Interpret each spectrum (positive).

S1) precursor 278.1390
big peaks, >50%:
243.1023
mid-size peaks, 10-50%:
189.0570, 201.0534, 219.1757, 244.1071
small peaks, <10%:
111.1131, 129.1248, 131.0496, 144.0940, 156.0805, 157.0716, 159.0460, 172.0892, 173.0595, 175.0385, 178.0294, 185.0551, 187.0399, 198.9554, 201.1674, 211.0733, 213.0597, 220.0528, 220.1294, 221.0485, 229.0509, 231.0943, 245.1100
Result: Ion C15H20NO4+, likely [M+NH4]+ of C15H16O4; structure open. Likely class: Coumarins and derivatives. Confidence 0.96. RT = 3.9 min

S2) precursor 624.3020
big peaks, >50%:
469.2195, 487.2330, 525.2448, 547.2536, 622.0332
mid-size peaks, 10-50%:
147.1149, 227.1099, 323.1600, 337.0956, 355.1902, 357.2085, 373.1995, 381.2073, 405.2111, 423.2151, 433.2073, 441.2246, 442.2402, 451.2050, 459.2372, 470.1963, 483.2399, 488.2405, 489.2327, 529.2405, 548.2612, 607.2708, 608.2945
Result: The ion is C31H46NO12+. Confidence 0.99. RT = 3.8 min

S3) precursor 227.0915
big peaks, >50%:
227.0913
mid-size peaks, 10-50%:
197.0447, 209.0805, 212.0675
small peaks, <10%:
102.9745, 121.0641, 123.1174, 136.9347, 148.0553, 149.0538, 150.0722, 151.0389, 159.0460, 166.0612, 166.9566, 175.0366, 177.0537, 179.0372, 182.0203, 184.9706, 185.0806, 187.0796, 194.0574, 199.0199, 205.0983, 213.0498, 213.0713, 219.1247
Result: Ion C11H15O5+, likely [M+H]+ of C11H14O5; structure open. Likely class: Organooxygen compounds. Confidence 0.95. RT = 4.1 min

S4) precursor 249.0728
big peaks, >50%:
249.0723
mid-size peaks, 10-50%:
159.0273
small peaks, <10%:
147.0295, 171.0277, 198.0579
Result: The ion is C11H14NaO5+. Another ion of the same compound would help confirm this. Confidence 0.94. RT = 4.1 min

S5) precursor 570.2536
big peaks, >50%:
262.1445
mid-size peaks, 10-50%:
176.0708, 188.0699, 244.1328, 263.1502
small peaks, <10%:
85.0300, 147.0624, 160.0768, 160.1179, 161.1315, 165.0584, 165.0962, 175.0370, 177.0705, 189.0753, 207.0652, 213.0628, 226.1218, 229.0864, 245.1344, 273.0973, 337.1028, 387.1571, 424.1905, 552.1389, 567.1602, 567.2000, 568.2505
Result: Ion C27H40NO12+, likely [M+H]+ of C27H39NO12; structure open. Confidence 0.94. RT = 3.4 min

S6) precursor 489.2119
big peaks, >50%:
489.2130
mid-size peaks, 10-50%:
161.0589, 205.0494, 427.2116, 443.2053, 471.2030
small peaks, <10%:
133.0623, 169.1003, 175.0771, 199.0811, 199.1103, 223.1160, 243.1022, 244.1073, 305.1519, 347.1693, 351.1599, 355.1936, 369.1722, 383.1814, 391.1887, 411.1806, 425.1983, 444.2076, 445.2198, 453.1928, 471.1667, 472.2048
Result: Ion C26H33O9+, likely [M+H]+ of C26H32O9; structure open. Confidence 0.93. RT = 4.3 min

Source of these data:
Species: Citrus sinensis
Acquired on: maXis 4G
Preparation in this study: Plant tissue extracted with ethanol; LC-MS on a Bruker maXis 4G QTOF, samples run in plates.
This injection: strain: Valencia; hlb disease rating: 3; material: Leaf; genotype: rootstock: Swingle
Title: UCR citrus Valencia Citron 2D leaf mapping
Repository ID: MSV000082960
